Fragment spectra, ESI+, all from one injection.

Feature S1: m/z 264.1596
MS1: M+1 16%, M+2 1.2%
# TALL, > 50 %
88.0754 [C4H10NO+]	149.0958 [C10H13O+]
# MEDIUM, 15–50 %
121.0644 [C8H9O+]	128.1066 [C7H14NO+]
# SHORT, ≤ 15 %
70.0648 [C4H8N+]	109.0645 [C7H9O+]	177.0907	264.1592 [precursor]
Ion formula C15H22NO3+; adduct and structure open. Class: Organooxygen compounds. (p = 1.00). Retention time: 13.2 min. Collision energy 35.

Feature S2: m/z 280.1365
# TALL, > 50 %
88.0754 [C4H10NO+]	165.0728 [C10H13S+]
# MEDIUM, 15–50 %
117.0695 [C9H9+]	128.1066 [C7H14NO+]	137.0414 [C8H9S+]	149.0957	280.1360 [precursor]
# SHORT, ≤ 15 %
70.0650 [C4H8N+]	72.8780	90.9628	98.8909	114.0909 [C6H12NO+]	165.0910	244.8451
[M+H]+ of C15H21NO2S. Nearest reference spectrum 2-Methyl-4'-(methylthio)-2-morpholinopropiophenone, CSc1ccc(C(=O)C(C)(C)N2CCOCC2)cc1; the fit is partial, so an isomer is as likely. Retention time: 13.2 min. Collision energy 35.

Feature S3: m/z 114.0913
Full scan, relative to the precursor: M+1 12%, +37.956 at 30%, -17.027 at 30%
# TALL, > 50 %
44.0493 [C2H6N+ loss of C4H6O]	114.0909 [precursor]
# MEDIUM, 15–50 %
44.0129 [CH2NO+ loss of C5H10]	79.0539 [C6H7+ loss of H2O + NH3]
# SHORT, ≤ 15 %
41.0384 [C3H5+ loss of C3H7NO]	42.0337 [C2H4N+ loss of C4H8O]	43.9839	55.0176 [C3H3O+ loss of C3H9N]	55.0540 [C4H7+ loss of C2H5NO]	57.9792	69.0696 [C5H9+ loss of CH3NO]	70.0648 [C4H8N+ loss of C2H4O]	84.0806 [C5H10N+ loss of CH2O]	96.0804 [C6H10N+ loss of H2O]
Ion formula C6H12NO+; adduct and structure open. Class: Lactams. (p = 1.00). Retention time: 13.2 min. Collision energy 35.

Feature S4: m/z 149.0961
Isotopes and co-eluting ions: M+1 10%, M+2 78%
# TALL, > 50 %
91.0539 [C7H7+ loss of C3H6O]	121.0644 [C8H9O+ loss of C2H4]	149.0956 [precursor]
# MEDIUM, 15–50 %
41.0384 [C3H5+]	65.0383 [C5H5+ loss of C5H8O]	94.0409 [C6H6O+•]	95.0488 [C6H7O+ loss of C4H6]	105.0331 [C7H5O+ loss of C3H8]	109.0644 [C7H9O+ loss of C3H4]
# SHORT, ≤ 15 %
60.9552	63.9820	77.0382 [C6H5+ loss of C4H8O]	78.0462	93.0696 [C7H9+ loss of C3H4O]
Ion formula C10H13O+; adduct and structure open. (p = 1.00). Retention time: 13.2 min. Collision energy 35.

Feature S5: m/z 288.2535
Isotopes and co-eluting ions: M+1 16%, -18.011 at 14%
# TALL, > 50 %
88.0753 [C4H10NO+]	106.0859 [C4H12NO2+]
# MEDIUM, 15–50 %
70.0648 [C4H8N+]
# SHORT, ≤ 15 %
57.0697 [C4H9+]	81.0697 [C6H9+]	95.0852 [C7H11+]	109.1011 [C8H13+]	113.8824	120.8437	154.1228	181.9432	227.2003 [C14H27O2+ loss of C2H7NO]	286.2747	288.2519 [precursor]
[M+H]+, C16H33NO3, CCCCCCCCCCCC(=O)N(CCO)CCO, Lauryl diethanolamide [level 2] The spectrum does not place double bonds or branches. (Lipids and lipid-like molecules > Fatty Acyls). Retention time: 13.2 min. Collision energy 35.

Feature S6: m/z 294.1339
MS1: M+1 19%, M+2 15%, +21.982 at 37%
# TALL, > 50 %
149.0956 [C10H13O+]
# MEDIUM, 15–50 %
72.0441 [C3H6NO+]	73.0281 [C3H5O2+]	121.0643 [C8H9O+]	130.0859 [C6H12NO2+]
# SHORT, ≤ 15 %
57.0697 [C4H9+]	81.9135	84.0804 [C5H10N+]	109.0644 [C7H9O+]	131.9242	166.9680	202.1228 [C13H16NO+ loss of C2H4O4]	248.1281 [C14H18NO3+ loss of CH2O2]	266.1378 [C14H20NO4+ loss of CO]
C15H20NO5+; most likely C15H19NO5 as [M+H]+. No structure assigned. (p = 0.97). Retention time: 13.2 min. Collision energy 35.

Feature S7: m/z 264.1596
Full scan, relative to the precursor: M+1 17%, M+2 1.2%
# TALL, > 50 %
149.0957 [C10H13O+]
# MEDIUM, 15–50 %
88.0755 [C4H10NO+]	89.0787	102.0910 [C5H12NO+]	121.0645 [C8H9O+]	150.0993	151.1025
# SHORT, ≤ 15 %
70.0090
C15H22NO3+; most likely C15H21NO3 as [M+H]+. No structure assigned. (p = 0.98). Retention time: 13.2 min. Collision energy 35.
Possible structures for C15H21NO3 [M+H]+ (probability): 2-(4-methoxyphenyl)-2-methyl-1-morpholin-4-ylpropan-1-one, COc1ccc(C(C)(C)C(=O)N2CCOCC2)cc1: 0.06; 1-(4-methoxyphenyl)-2-methyl-2-morpholin-4-ylpropan-1-one, COc1ccc(C(=O)C(C)(C)N2CCOCC2)cc1: 0.04; 2-(2-methoxyphenyl)-2-methyl-1-morpholin-4-ylpropan-1-one, COc1ccccc1C(C)(C)C(=O)N1CCOCC1: 0.03; something else: 0.87

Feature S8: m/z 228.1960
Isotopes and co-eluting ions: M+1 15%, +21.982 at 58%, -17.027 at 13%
# TALL, > 50 %
67.0539 [C5H7+]	81.0695 [C6H9+]	95.0852 [C7H11+]
# MEDIUM, 15–50 %
55.0540 [C4H7+]	69.0696 [C5H9+]	83.0851 [C6H11+]	109.1008 [C8H13+]	127.9557	145.9664	187.9767
# SHORT, ≤ 15 %
43.0178 [C2H3O+]	57.0697 [C4H9+]	93.0695 [C7H9+]	97.1009 [C7H13+]
Ion formula C13H26NO2+; adduct and structure open. (p = 1.00). Retention time: 13.2 min. Collision energy 35.

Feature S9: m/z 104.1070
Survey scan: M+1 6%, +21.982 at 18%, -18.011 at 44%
# TALL, > 50 %
60.0805 [C3H10N+ protonated trimethylamine]	104.1066 [precursor]
# MEDIUM, 15–50 %
44.0493 [C2H6N+ loss of C3H8O]	45.0333 [C2H5O+ loss of C3H9N]	58.0649 [C3H8N+ dimethyliminium]
# SHORT, ≤ 15 %
42.0337 [C2H4N+ loss of C3H10O]	45.0571	53.9419	59.0728	61.0886
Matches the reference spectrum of Choline. Formula C5H14NO, ion [M]+, structure C[N+](C)(C)CCO. Belongs to Organic nitrogen compounds / Organonitrogen compounds. Retention time: 13.2 min. Collision energy 35.

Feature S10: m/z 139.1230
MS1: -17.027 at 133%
# TALL, > 50 %
83.0600 [C4H7N2+ loss of C4H8]	139.1225 [precursor]
# MEDIUM, 15–50 %
43.0177	57.0696 [C4H9+ loss of C4H6N2]	123.0912 [C7H11N2+ loss of CH4]
# SHORT, ≤ 15 %
41.0385 [C3H5+ loss of C5H10N2]	56.9645	78.9185	85.0543	95.0601 [C5H7N2+ loss of C3H8]	122.9370	124.0989
Ion formula C8H15N2+; adduct and structure open. (p = 0.99). Retention time: 13.2 min. Collision energy 35.

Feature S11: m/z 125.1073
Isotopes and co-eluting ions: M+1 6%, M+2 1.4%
# TALL, > 50 %
69.0444 [C3H5N2+ loss of C4H8]	125.1069 [precursor]
# MEDIUM, 15–50 %
57.0696 [C4H9+ loss of C3H4N2]	109.0756 [C6H9N2+ loss of CH4]	110.0834
# SHORT, ≤ 15 %
41.0384 [C3H5+ loss of C4H8N2]	42.0336 [C2H4N+ loss of C5H9N]	43.0176	80.0492 [C5H6N+ loss of C2H7N]	83.0601	84.0442	95.0599 [C5H7N2+ loss of C2H6]	100.8855	107.0601
Ion formula C7H13N2+; adduct and structure open. Class: Azoles. (p = 1.00). Retention time: 13.2 min. Collision energy 35.

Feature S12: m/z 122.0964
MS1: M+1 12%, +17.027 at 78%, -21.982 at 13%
# TALL, > 50 %
122.0960 [precursor]
# MEDIUM, 15–50 %
79.0539 [C6H7+ loss of C2H5N]
# SHORT, ≤ 15 %
53.0384 [C4H5+ loss of C4H7N]	56.0493 [C3H6N+ loss of C5H6]	61.0777	81.0697 [C6H9+ loss of C2H3N]	84.0568	85.9161	106.0648 [C7H8N+ loss of CH4]
Ion formula C8H12N+; adduct and structure open. Class: Pyridines and derivatives. (p = 1.00). Retention time: 13.2 min. Collision energy 35.

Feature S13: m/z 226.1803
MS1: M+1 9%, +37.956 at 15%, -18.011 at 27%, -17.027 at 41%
# TALL, > 50 %
67.0539 [C5H7+]	81.0696 [C6H9+]	91.0539 [C7H7+]	95.0851 [C7H11+]
# MEDIUM, 15–50 %
55.0176 [C3H3O+]	55.0540 [C4H7+]	69.0696 [C5H9+]	70.0396	79.0539 [C6H7+]	83.0853 [C6H11+]	93.0695 [C7H9+]	97.0645 [C6H9O+]	107.0853 [C8H11+]	163.1474 [C12H19+ loss of CH5NO2]
Ion formula C13H24NO2+; adduct and structure open. (p = 1.00). Retention time: 13.2 min. Collision energy 35.

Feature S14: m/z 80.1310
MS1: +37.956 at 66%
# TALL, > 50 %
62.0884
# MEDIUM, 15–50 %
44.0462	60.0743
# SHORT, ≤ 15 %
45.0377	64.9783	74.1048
Unknown. Retention time: 13.2 min. Collision energy 35.

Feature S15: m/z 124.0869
# TALL, > 50 %
42.0336 [C2H4N+ loss of C4H6N2]	124.0865 [precursor]
# MEDIUM, 15–50 %
83.0601 [C4H7N2+ loss of C2H3N]
# SHORT, ≤ 15 %
66.0336 [C4H4N+ loss of C2H6N2]	71.0440	81.0465	107.0601 [C6H7N2+ loss of NH3]	114.1372
Ion formula C6H10N3+; adduct and structure open. (p = 0.98). Retention time: 13.2 min. Collision energy 35.

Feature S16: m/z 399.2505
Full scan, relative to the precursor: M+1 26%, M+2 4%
# TALL, > 50 %
57.0696 [C4H9+]	199.0725 [C6H16O5P+]
# MEDIUM, 15–50 %
55.0540 [C4H7+]	83.0852 [C6H11+]	98.9838 [H4O4P+]	101.0957 [C6H13O+]	143.0099 [C2H8O5P+]	299.1615 [C12H28O6P+]
# SHORT, ≤ 15 %
59.0489 [C3H7O+]	73.0282 [C3H5O2+]	124.9994 [C2H6O4P+]	209.8016	253.1044	304.9815
[M+H]+ of C18H39O7P: Tri(butoxyethyl)phosphate, CCCCOCCOP(=O)(OCCOCCCC)OCCOCCCC, or an isomer much like it. Class: Organic phosphoric acids and derivatives. (p = 0.96). Retention time: 13.2 min. Collision energy 35.
Possible structures for C18H39O7P [M+H]+ (probability): Tri(butoxyethyl)phosphate, CCCCOCCOP(=O)(OCCOCCCC)OCCOCCCC: 0.48; something else: 0.52

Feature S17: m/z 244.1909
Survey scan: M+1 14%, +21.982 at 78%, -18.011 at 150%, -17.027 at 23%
# TALL, > 50 %
55.0540 [C4H7+]	69.0696 [C5H9+]	81.0696 [C6H9+]	95.0851 [C7H11+]
# MEDIUM, 15–50 %
50.9105	57.0697 [C4H9+]	67.0540 [C5H7+]	79.0539 [C6H7+]	83.0853 [C6H11+]	93.0696 [C7H9+]	97.1009 [C7H13+]	107.0852 [C8H11+]	121.1005 [C9H13+]	185.0150
Ion formula C13H26NO3+; adduct and structure open. (p = 1.00). Retention time: 13.2 min. Collision energy 35.

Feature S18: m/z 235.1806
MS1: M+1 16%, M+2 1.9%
# TALL, > 50 %
86.0961 [C5H12N+]	87.0995
# SHORT, ≤ 15 %
47.0453	49.9846	58.0649 [C3H8N+]	59.0828	74.8845	83.0679	114.0908	128.0127	162.8579	182.8264	195.7923
C14H23N2O+; most likely C14H22N2O as [M+H]+. No structure assigned. Class: Benzene and substituted derivatives. (p = 0.99). Retention time: 13.3 min. Collision energy 35.

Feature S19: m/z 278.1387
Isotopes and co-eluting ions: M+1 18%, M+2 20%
# TALL, > 50 %
114.0909 [C6H12NO+]	121.0644 [C8H9O+]	142.0859 [C7H12NO2+]	149.0957 [C10H13O+]
# MEDIUM, 15–50 %
84.0804 [C5H10N+]	170.0806 [C8H12NO3+]
# SHORT, ≤ 15 %
56.0493 [C3H6N+]	100.0389 [C4H6NO2+]	101.0471	102.0547 [C4H8NO2+]	109.0644 [C7H9O+]	159.0800 [C11H11O+]	177.0907 [C11H13O2+]	278.1382 [precursor]
C15H20NO4+; most likely C15H19NO4 as [M+H]+. No structure assigned. Class: Carboxylic acids and derivatives. (p = 0.97). Retention time: 13.3 min. Collision energy 35.

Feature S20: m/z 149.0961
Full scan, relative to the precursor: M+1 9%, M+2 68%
# TALL, > 50 %
91.0539 [C7H7+ loss of C3H6O]	121.0643 [C8H9O+ loss of C2H4]
# MEDIUM, 15–50 %
41.0384 [C3H5+]	94.0409 [C6H6O+•]	95.0488 [C6H7O+ loss of C4H6]	105.0330 [C7H5O+ loss of C3H8]	109.0643 [C7H9O+ loss of C3H4]	149.0957 [precursor]
# SHORT, ≤ 15 %
65.0383 [C5H5+ loss of C5H8O]	77.0382 [C6H5+ loss of C4H8O]	78.0461	93.0695 [C7H9+ loss of C3H4O]	105.0443	111.8556
Ion formula C10H13O+; adduct and structure open. (p = 1.00). Retention time: 13.3 min. Collision energy 35.

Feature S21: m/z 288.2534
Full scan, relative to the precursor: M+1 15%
# TALL, > 50 %
88.0754 [C4H10NO+]	106.0859 [C4H12NO2+]
# MEDIUM, 15–50 %
70.0648 [C4H8N+]
# SHORT, ≤ 15 %
55.0541 [C4H7+]	57.0697 [C4H9+]	67.0540 [C5H7+]	68.0422	71.0852 [C5H11+]	160.8478	172.1538	206.8242	227.2001 [C14H27O2+ loss of C2H7NO]	261.8273	288.2534 [precursor]
[M+H]+, C16H33NO3, CCCCCCCCCCCC(=O)N(CCO)CCO, Lauryl diethanolamide [level 2] Branching and double-bond position are not determined by this spectrum. Class: Lipids and lipid-like molecules > Fatty Acyls. Retention time: 13.3 min. Collision energy 35.

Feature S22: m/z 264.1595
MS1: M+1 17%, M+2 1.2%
# TALL, > 50 %
88.0754 [C4H10NO+]	149.0958 [C10H13O+]
# MEDIUM, 15–50 %
121.0645 [C8H9O+]	128.1066 [C7H14NO+]
# SHORT, ≤ 15 %
70.0648 [C4H8N+]	109.0644 [C7H9O+]	177.0908	264.1592 [precursor]
C15H22NO3+; most likely C15H21NO3 as [M+H]+. No structure assigned. Class: Organooxygen compounds. (p = 0.99). Retention time: 13.3 min. Collision energy 35.
Possible structures for C15H21NO3 [M+H]+ (probability): 1-(4-methoxyphenyl)-2-methyl-2-morpholin-4-ylpropan-1-one, COc1ccc(C(=O)C(C)(C)N2CCOCC2)cc1: 0.49; 1-(3-methoxyphenyl)-2-methyl-2-morpholin-4-ylpropan-1-one, COc1cccc(C(=O)C(C)(C)N2CCOCC2)c1: 0.26; something else: 0.25

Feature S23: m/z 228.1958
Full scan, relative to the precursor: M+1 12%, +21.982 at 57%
# TALL, > 50 %
55.0540 [C4H7+]	67.0540 [C5H7+]	81.0696 [C6H9+]	95.0852 [C7H11+]
# MEDIUM, 15–50 %
69.0696 [C5H9+]	83.0853 [C6H11+]	104.9921	109.1009 [C8H13+]	145.9661
# SHORT, ≤ 15 %
43.0177 [C2H3O+]	60.0441 [C2H6NO+]	93.0696 [C7H9+]	97.0646 [C6H9O+]	97.1009 [C7H13+]
Ion formula C13H26NO2+; adduct and structure open. (p = 1.00). Retention time: 13.3 min. Collision energy 35.
Possible structures for C13H25NO2 [M+H]+ (probability): 13-aminotridec-8-enoic acid, NCCCCC=CCCCCCCC(=O)O: 0.17; 12-oxotridecanamide, CC(=O)CCCCCCCCCCC(N)=O: 0.17; something else: 0.66

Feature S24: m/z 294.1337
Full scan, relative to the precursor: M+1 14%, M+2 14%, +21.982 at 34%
# TALL, > 50 %
149.0957 [C10H13O+]
# MEDIUM, 15–50 %
121.0644 [C8H9O+]	130.0859 [C6H12NO2+]
# SHORT, ≤ 15 %
72.0441 [C3H6NO+]	73.0281 [C3H5O2+]	83.9877	84.0806	115.1176	135.0805	177.0908 [C11H13O2+]	202.1220 [C13H16NO+ loss of C2H4O4]	248.1278 [C14H18NO3+ loss of CH2O2]	266.1389
C15H20NO5+; most likely C15H19NO5 as [M+H]+. No structure assigned. (p = 0.97). Retention time: 13.3 min. Collision energy 35.

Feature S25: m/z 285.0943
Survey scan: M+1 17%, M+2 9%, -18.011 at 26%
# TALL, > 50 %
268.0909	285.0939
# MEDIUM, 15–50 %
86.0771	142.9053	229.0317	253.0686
No annotation. Retention time: 13.3 min. Collision energy 35.

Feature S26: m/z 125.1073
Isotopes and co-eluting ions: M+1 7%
# TALL, > 50 %
69.0444 [C3H5N2+ loss of C4H8]	125.1069 [precursor]
# MEDIUM, 15–50 %
57.0696 [C4H9+ loss of C3H4N2]	109.0756 [C6H9N2+ loss of CH4]	110.0835
# SHORT, ≤ 15 %
41.0385 [C3H5+ loss of C4H8N2]	42.0336 [C2H4N+ loss of C5H9N]	47.0703	61.0917	80.0492	83.0602 [C4H7N2+ loss of C3H6]	84.0440	95.0601 [C5H7N2+ loss of C2H6]	107.0603
Ion formula C7H13N2+; adduct and structure open. Class: Azoles. (p = 1.00). Retention time: 13.3 min. Collision energy 35.

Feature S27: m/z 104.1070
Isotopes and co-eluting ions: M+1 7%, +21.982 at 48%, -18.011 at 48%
# TALL, > 50 %
60.0805 [C3H10N+ protonated trimethylamine]	104.1066 [precursor]
# MEDIUM, 15–50 %
44.0493 [C2H6N+ loss of C3H8O]	45.0333 [C2H5O+ loss of C3H9N]	58.0649 [C3H8N+ dimethyliminium]
# SHORT, ≤ 15 %
41.0378	45.0572	59.0727	65.0082
C5H14NO, seen as [M]+. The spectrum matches Choline, C[N+](C)(C)CCO (MSI level 2). Class: Organic nitrogen compounds / Organonitrogen compounds. Retention time: 13.3 min. Collision energy 35.

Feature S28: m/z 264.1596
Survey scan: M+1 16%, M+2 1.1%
# TALL, > 50 %
149.0959 [C10H13O+]
# MEDIUM, 15–50 %
88.0757 [C4H10NO+]	121.0644 [C8H9O+]	150.0992	151.1027
# SHORT, ≤ 15 %
58.0456	73.0281 [C3H5O2+]	90.1253	102.0913 [C5H12NO+]	129.1103	133.0674	139.0608	232.8592
C15H22NO3+; most likely C15H21NO3 as [M+H]+. No structure assigned. (p = 0.95). Retention time: 13.3 min. Collision energy 35.
Possible structures for C15H21NO3 [M+H]+ (probability): 2-(4-methoxyphenyl)-2-methyl-1-morpholin-4-ylpropan-1-one, COc1ccc(C(C)(C)C(=O)N2CCOCC2)cc1: 0.06; 1-(4-methoxyphenyl)-2-methyl-2-morpholin-4-ylpropan-1-one, COc1ccc(C(=O)C(C)(C)N2CCOCC2)cc1: 0.04; 2-(2-methoxyphenyl)-2-methyl-1-morpholin-4-ylpropan-1-one, COc1ccccc1C(C)(C)C(=O)N1CCOCC1: 0.03; something else: 0.87

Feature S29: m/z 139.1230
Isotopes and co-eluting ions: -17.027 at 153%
# TALL, > 50 %
83.0601 [C4H7N2+ loss of C4H8]	139.1226 [precursor]
# MEDIUM, 15–50 %
57.0697 [C4H9+ loss of C4H6N2]	123.0914 [C7H11N2+ loss of CH4]	124.0994
# SHORT, ≤ 15 %
43.0178	51.0650	56.9647	121.0395
Ion formula C8H15N2+; adduct and structure open. (p = 1.00). Retention time: 13.3 min. Collision energy 35.

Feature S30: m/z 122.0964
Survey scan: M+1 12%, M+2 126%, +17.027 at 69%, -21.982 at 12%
# TALL, > 50 %
122.0960 [precursor]
# MEDIUM, 15–50 %
79.0540 [C6H7+ loss of C2H5N]
# SHORT, ≤ 15 %
50.9726	52.9118	53.0383 [C4H5+ loss of C4H7N]	54.0173	56.0492 [C3H6N+ loss of C5H6]	57.0333	57.9070	76.0408	81.0697 [C6H9+ loss of C2H3N]	106.0649 [C7H8N+ loss of CH4]	107.0728 [C7H9N+•]
C8H12N+; most likely C8H11N as [M+H]+. No structure assigned. Class: Pyridines and derivatives. (p = 0.91). Retention time: 13.3 min. Collision energy 35.
Possible structures for C8H11N [M+H]+ (probability): 2,4,6-Trimethylpyridine, Cc1cc(C)nc(C)c1: 0.51; 2,3,6-trimethylpyridine, Cc1ccc(C)c(C)n1: 0.06; something else: 0.43

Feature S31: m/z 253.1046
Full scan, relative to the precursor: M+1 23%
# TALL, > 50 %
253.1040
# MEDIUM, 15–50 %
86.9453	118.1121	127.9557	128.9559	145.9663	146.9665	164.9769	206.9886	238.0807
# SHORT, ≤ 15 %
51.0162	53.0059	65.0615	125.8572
Unassigned. Retention time: 13.3 min. Collision energy 35.

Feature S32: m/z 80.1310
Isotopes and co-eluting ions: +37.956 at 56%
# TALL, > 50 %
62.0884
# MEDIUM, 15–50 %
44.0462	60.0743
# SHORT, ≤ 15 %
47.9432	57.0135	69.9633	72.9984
Not annotated. Retention time: 13.3 min. Collision energy 35.

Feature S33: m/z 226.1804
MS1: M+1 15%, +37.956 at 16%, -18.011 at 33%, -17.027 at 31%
# TALL, > 50 %
55.0540 [C4H7+]	81.0696 [C6H9+]	91.0539 [C7H7+]	95.0852 [C7H11+]
# MEDIUM, 15–50 %
43.0177 [C2H3O+]	67.0540 [C5H7+]	69.0696 [C5H9+]	79.0539 [C6H7+]	83.0851 [C6H11+]	93.0695 [C7H9+]	105.0697 [C8H9+]	107.0851 [C8H11+]	121.1010 [C9H13+]	180.1743 [C12H22N+ loss of CH2O2]
Ion formula C13H24NO2+; adduct and structure open. (p = 1.00). Retention time: 13.3 min. Collision energy 35.

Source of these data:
Organism: Homo sapiens
Mass spectrometer: Thermo Orbitrap Fusion Lumos Tribrid
Study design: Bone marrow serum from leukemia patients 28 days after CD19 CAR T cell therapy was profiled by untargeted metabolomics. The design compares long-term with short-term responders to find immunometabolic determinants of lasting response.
Method: HILIC positive
Material: bone marrow serum
Treatment: CD19 CAR T cell therapy
Clinical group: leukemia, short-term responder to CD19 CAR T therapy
Time: day 28 after CAR T infusion
Title: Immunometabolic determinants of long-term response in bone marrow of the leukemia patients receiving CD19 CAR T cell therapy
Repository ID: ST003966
